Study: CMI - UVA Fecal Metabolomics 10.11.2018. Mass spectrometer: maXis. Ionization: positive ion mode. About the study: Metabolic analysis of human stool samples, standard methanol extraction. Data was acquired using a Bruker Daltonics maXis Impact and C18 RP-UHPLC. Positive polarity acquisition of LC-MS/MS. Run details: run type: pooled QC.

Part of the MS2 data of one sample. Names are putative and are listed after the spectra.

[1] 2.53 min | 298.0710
154.0643=6% [C11H8N+]|167.0724=8% [C12H9N+•]|182.0601=44% [C12H8NO+]|183.0632=6%|196.0752=14% [C13H10NO+]|210.0551=40% [C13H8NO2+ (loss of C3H4O3)]|224.0710=7% [C14H10NO2+ (loss of C2H2O3)]|254.0440=9% [C14H8NO4+ (loss of C2H4O)]|280.0625=5% [C16H10NO4+ (loss of H2O)]|298.0715=100% [C16H12NO5+ precursor]
[2] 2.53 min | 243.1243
130.0665=3% [C9H8N+]|131.0738=2% [C9H9N+•]|133.0736=2%|158.0845=2% [C10H10N2+•]|173.1084=5% [C11H13N2+ (loss of C2H2N2O)]|198.0999=2%|214.1226=2% [C12H14N4+•]|215.1308=16% [C12H15N4+ (loss of CO)]|216.1185=3%|243.1246=100% [C13H15N4O+ precursor]
[3] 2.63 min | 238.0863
154.0653=8% [C11H8N+ (loss of C4H4O2)]|167.0767=2%|182.0601=39% [C12H8NO+ (loss of C3H4O)]|183.0634=3%|194.0604=8% [C13H8NO+ (loss of C2H4O)]|195.0640=2%|210.0553=16% [C13H8NO2+ (loss of C2H4)]|210.0915=22% [C14H12NO+ (loss of CO)]|211.0576=4%|238.0866=100% [C15H12NO2+ precursor]
[4] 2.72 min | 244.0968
130.0650=17% [C9H8N+]|154.0693=8%|156.0439=11% [C10H6NO+ (loss of C4H8O2)]|184.0378=17%|186.0549=100% [C11H8NO2+ (loss of C3H6O)]|187.0581=14%|202.0512=8% [C11H8NO3+ (loss of C3H6)]|212.0702=36% [C13H10NO2+ (loss of CH4O)]|230.0859=9%|244.0977=61% [C14H14NO3+ precursor]
[5] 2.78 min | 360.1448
182.0600=36% [C12H8NO+]|210.0551=40% [C13H8NO2+]|210.0910=31% [C14H12NO+]|212.1085=17% [C14H14NO+]|238.0866=100% [C15H12NO2+]|282.0776=19% [C16H12NO4+ (loss of C3H10O2)]|284.1293=94% [C17H18NO3+ (loss of C2H4O3)]|285.1336=14%|316.1542=18% [C18H22NO4+ (loss of CO2)]|360.1455=20% [C19H22NO6+ precursor]
[6] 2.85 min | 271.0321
92.0490=35% [C6H6N+ from *c1ccc(N)cc1]|108.0443=38% [C6H6NO+]|110.0575=4%|116.0274=7% [C3H6N3S+]|156.0115=100% [C6H6NO2S+ from *S(=O)(=O)c1ccc(N)cc1]|157.0144=11%|271.0320=19% [C9H11N4O2S2+ precursor]
[7] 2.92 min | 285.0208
92.0494=25% [C6H6N+]|108.0442=30% [C6H6NO+]|130.0167=4% [C4H5ClN3+]|156.0114=100% [C6H6NO2S+]|157.0135=6%|285.0216=16% [C10H10ClN4O2S+ precursor]
[8] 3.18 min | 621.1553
108.0446=6% [C6H6NO+]|156.0113=22% [C6H6NO2S+]|156.0764=37% [C6H10N3O2+]|218.0247=7%|245.1045=7%|311.0819=100%|312.0842=14%|313.0777=4%
[9] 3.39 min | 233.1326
91.0543=22% [C7H7+]|105.0697=17% [C8H9+]|117.0696=15% [C9H9+]|178.0790=10% [C14H10+•]|191.0861=17% [C15H11+ (loss of C3H6)]|202.0779=19%|203.0848=22% [C16H11+ (loss of C2H6)]|204.0919=9%|218.1083=15% [C17H14+•]|233.1331=100% [C18H17+ precursor]
[10] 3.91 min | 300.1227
156.0813=4% [C11H10N+]|184.1119=37% [C13H14N+]|212.1068=20% [C14H14NO+ (loss of C3H4O3)]|268.0978=100% [C16H14NO3+ (loss of CH4O)]|269.1007=16%|286.1078=6% [C16H16NO4+ (loss of CH2)]
[11] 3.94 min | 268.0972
128.0635=3%|154.0643=3% [C11H8N+]|156.0810=12% [C11H10N+]|167.0732=5%|168.0795=6%|183.1044=3%|184.1119=53% [C13H14N+ (loss of C3O3)]|212.1091=24%|213.1096=4%|268.0979=100% [C16H14NO3+ precursor]
[12] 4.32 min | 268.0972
128.0614=4%|154.0646=2%|156.0806=8% [C11H10N+]|167.0724=3%|168.0799=4% [C12H10N+]|184.1118=49% [C13H14N+ (loss of C3O3)]|185.1137=3%|212.1071=22% [C14H14NO+ (loss of C2O2)]|213.1125=4%|268.0974=100% [C16H14NO3+ precursor]
[13] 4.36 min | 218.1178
146.0603=3% [C9H8NO+ (loss of C4H8O)]|160.0755=2% [C10H10NO+ (loss of C3H6O)]|162.0910=13% [C10H12NO+ (loss of C3H4O)]|172.1123=2% [C12H14N+ (loss of CH2O2)]|188.1068=6% [C12H14NO+ (loss of CH2O)]|190.0848=5%|190.1216=2% [C12H16NO+ (loss of CO)]|204.0608=2%|215.0687=2%|218.1177=100% [C13H16NO2+ precursor]
[14] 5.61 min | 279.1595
149.0231=100% [C8H5O3+]|150.0251=16%|167.0380=10%|233.1331=4%
[15] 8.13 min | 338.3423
81.0697=11% [C6H9+]|83.0853=21% [C6H11+]|95.0844=13%|97.1010=17% [C7H13+]|111.1163=11% [C8H15+]|114.0918=12% [C6H12NO+]|135.1168=13% [C10H15+]|303.3063=24% [C22H39+ (loss of H2O + NH3)]|321.3156=36% [C22H41O+ (loss of NH3)]|338.3423=100% [C22H44NO+ precursor]

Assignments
1 (298.0710): Ion C16H12NO5+, likely [M+H]+ of C16H11NO5; structure open. (p = 0.71)
2 (243.1243): Ion C13H15N4O+; neutral C13H14N4O, RDBE 9; structure open.
3 (238.0863): Composition C15H12NO2+; not identified further. (p = 0.99)
4 (244.0968): Composition C14H14NO3+; not identified further.
5 (360.1448): Ion C19H22NO6+, likely [M+H]+ of C19H21NO6; structure open.
6 (271.0321): [M+H]+ of sulfamethizole (C9H10N4O2S2); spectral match. Cc1nnc(NS(=O)(=O)c2ccc(N)cc2)s1. Belongs to Benzene and substituted derivatives.
7 (285.0208): Sulfachloropyridazine, C10H9ClN4O2S, [M+H]+, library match (level 2). SMILES Nc1ccc(S(=O)(=O)Nc2ccc(Cl)nn2)cc1 Ambiguous: Sulfaclozine (Nc1ccc(S(=O)(=O)Nc2cncc(Cl)n2)cc1) fits too. (Benzenoids > Benzene and substituted derivatives)
8 (621.1553): Composition C24H29N8O8S2+; not identified further. Likely class: Benzene and substituted derivatives. (p = 0.98)
9 (233.1326): Composition C18H17+; not identified further.
10 (300.1227): Ion C17H18NO4+, likely [M+H]+ of C17H17NO4; structure open. Likely class: Coumarins and derivatives. (p = 0.99).
Chance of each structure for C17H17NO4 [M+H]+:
  0.20 COC(=O)c1cc2cc3c4c(c2oc1=O)CCCN4CCC3 (in silico)
  0.80 something else
11 (268.0972): Composition C16H14NO3+; not identified further. Likely class: Coumarins and derivatives. (p = 0.99).
Chance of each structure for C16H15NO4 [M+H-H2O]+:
  0.30 Coumarin 343, O=C(O)c1cc2cc3c4c(c2oc1=O)CCCN4CCC3
  0.70 something else
12 (268.0972): Composition C16H14NO3+; not identified further. Likely class: Coumarins and derivatives. (p = 0.99)
13 (218.1178): Ion C13H16NO2+, likely [M+H]+ of C13H15NO2; structure open.
Chance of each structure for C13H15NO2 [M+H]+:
  0.49 O=Cc1cc2c3c(c1O)CCCN3CCC2
  0.05 O=CC1CCN2CCCc3c(O)ccc1c32
  0.03 O=CC1(O)CCN2CCCc3cccc1c32
  0.43 something else
14 (279.1595): Ion C16H23O4+, likely [M+H]+ of C16H22O4; structure open. Likely class: Benzene and substituted derivatives.
15 (338.3423): [M+H]+ of FA 22:1 amide, C22H43NO; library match, given at the level the spectrum supports. Compound class: fatty acid amide.
